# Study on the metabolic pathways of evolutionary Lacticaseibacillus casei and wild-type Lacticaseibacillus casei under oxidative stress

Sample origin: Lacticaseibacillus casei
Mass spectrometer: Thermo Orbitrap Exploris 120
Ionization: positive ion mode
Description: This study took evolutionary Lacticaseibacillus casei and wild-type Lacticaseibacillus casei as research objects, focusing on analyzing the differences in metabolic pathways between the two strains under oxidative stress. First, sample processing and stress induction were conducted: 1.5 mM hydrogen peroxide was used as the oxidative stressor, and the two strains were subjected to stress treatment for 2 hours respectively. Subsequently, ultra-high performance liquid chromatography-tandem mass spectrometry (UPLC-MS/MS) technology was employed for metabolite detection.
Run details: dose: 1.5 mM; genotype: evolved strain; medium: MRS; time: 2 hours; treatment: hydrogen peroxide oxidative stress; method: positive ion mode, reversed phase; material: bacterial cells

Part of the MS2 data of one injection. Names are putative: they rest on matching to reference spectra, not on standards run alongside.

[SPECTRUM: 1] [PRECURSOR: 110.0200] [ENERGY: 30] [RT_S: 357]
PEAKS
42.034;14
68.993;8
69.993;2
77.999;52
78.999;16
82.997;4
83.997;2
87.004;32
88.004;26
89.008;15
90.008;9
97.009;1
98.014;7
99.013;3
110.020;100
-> Not annotated.

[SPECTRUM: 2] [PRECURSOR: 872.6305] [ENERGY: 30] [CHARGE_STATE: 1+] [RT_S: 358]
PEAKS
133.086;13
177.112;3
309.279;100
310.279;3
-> C44H90NO15+; most likely C44H86O15 as [M+NH4]+. No structure assigned. (p = 0.91).
Assigned peaks: 133.086 C6H13O3+; 309.279 C20H37O2+
Possible structures for C44H86O15 [M+NH4]+ (probability): CCCCCCCCC=CCCCCCCCC(=O)OCCOCCOCCOCCOCCOCCOCCOCCOCCOCCOCCOCCOCCO (in silico), p=20%; not listed, p=80%

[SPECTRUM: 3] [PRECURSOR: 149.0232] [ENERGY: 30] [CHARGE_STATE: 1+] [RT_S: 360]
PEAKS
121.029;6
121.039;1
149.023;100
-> Composition C8H5O3+; not identified further. (p = 1.00).
Assigned peaks: 121.029 C7H5O2+ loss of CO; 149.023 precursor

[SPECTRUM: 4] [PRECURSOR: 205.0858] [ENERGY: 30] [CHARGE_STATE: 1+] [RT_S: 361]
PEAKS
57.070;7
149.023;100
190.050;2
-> Composition C12H13O3+; not identified further. (p = 1.00).
Assigned peaks: 57.070 C4H9+; 149.023 C8H5O3+ loss of C4H8
Possible structures for C12H14O4 [M+H-H2O]+ (probability): Diethyl phthalate, CCOC(=O)c1ccccc1C(=O)OCC, p=30%; Monobutyl phthalate, CCCCOC(=O)c1ccccc1C(=O)O, p=4%; not listed, p=66%

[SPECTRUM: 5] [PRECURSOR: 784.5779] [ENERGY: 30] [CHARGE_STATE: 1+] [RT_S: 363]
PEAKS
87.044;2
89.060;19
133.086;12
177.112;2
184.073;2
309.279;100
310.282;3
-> C40H82NO13+; most likely C40H78O13 as [M+NH4]+. No structure assigned. (p = 0.98).
Assigned peaks: 89.060 C4H9O2+; 133.086 C6H13O3+; 309.279 C20H37O2+
Possible structures for C40H78O13 [M+NH4]+ (probability): CCCCCCCCC=CCCCCCCCC(=O)OCCOCCOCCOCCOCCOCCOCCOCCOCCOCCOCCO (in silico), p=20%; not listed, p=80%

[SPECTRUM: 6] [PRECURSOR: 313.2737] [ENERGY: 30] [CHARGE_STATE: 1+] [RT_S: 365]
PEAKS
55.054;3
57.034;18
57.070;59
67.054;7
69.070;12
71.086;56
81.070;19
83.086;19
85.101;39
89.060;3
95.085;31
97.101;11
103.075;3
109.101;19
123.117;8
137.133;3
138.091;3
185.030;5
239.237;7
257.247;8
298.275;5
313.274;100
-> Composition C19H37O3+; not identified further. (p = 1.00).
Assigned peaks: 55.054 C4H7+; 57.034 C3H5O+; 57.070 C4H9+; 67.054 C5H7+; 69.070 C5H9+; 71.086 C5H11+; 81.070 C6H9+; 83.086 C6H11+; 85.101 C6H13+; 95.085 C7H11+; 97.101 C7H13+; 103.075 C5H11O2+; 109.101 C8H13+; 123.117 C9H15+; 137.133 C10H17+; 239.237 C16H31O+ loss of C3H6O2; 257.247 C16H33O2+ loss of C3H4O; 313.274 precursor

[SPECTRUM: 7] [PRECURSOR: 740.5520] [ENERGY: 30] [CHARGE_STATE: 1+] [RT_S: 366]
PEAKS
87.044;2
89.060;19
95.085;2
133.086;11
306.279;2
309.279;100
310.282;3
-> C38H78NO12+; most likely C38H74O12 as [M+NH4]+. No structure assigned. (p = 1.00).
Assigned peaks: 89.060 C4H9O2+; 133.086 C6H13O3+; 309.279 C20H37O2+
Possible structures for C38H74O12 [M+NH4]+ (probability): CCCCCCCCC=CCCCCCCCC(=O)OCCOCCOCCOCCOCCOCCOCCOCCOCCOCCO (in silico), p=22%; not listed, p=78%

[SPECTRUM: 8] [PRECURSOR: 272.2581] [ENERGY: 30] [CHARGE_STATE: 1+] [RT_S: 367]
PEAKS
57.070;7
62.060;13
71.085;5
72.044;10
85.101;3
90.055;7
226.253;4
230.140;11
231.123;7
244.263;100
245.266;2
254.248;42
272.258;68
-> C16H34NO2+; most likely C16H33NO2 as [M+H]+. No structure assigned. (p = 0.85).
Assigned peaks: 57.070 C4H9+; 62.060 C2H8NO+; 71.085 C5H11+; 72.044 C3H6NO+; 90.055 C3H8NO2+; 226.253 C15H32N+ loss of CH2O2; 244.263 C15H34NO+ loss of CO; 254.248 C16H32NO+ loss of H2O; 272.258 precursor

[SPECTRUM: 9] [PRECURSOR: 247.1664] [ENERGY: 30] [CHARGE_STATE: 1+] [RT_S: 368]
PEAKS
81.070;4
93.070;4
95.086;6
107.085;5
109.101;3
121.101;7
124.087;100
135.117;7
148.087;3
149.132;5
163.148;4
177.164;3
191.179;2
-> Composition C12H19N6+; not identified further. (p = 0.98).
Assigned peaks: 81.070 C6H9+; 95.086 C7H11+; 107.085 C8H11+; 124.087 C6H10N3+

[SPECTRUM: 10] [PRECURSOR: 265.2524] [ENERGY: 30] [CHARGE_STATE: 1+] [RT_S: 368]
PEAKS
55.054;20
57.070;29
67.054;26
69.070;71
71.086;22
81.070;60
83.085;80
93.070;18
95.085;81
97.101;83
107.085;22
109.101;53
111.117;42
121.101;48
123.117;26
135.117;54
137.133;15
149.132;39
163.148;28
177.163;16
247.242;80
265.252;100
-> FA 18:1, C18H34O2, [M+H-H2O]+ (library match).
Assigned peaks: 55.054 C4H7+; 57.070 C4H9+; 67.054 C5H7+; 69.070 C5H9+; 71.086 C5H11+; 81.070 C6H9+; 83.085 C6H11+; 93.070 C7H9+; 95.085 C7H11+; 97.101 C7H13+; 107.085 C8H11+; 109.101 C8H13+; 111.117 C8H15+; 121.101 C9H13+; 123.117 C9H15+; 135.117 C10H15+; 137.133 C10H17+; 149.132 C11H17+; 163.148 C12H19+; 177.163 C13H21+ loss of C5H12O; 247.242 C18H31+ loss of H2O; 265.252 precursor

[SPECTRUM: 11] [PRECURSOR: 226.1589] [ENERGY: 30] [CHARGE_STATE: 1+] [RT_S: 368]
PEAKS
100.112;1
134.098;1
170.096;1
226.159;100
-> Composition C16H20N+; not identified further. (p = 0.99).
Assigned peaks: 100.112 C6H14N+; 170.096 C12H12N+ loss of C4H8; 226.159 precursor

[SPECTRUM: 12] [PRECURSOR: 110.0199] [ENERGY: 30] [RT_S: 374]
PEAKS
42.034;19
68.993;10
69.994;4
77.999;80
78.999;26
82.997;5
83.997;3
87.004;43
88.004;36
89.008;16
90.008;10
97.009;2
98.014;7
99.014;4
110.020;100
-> Not annotated.
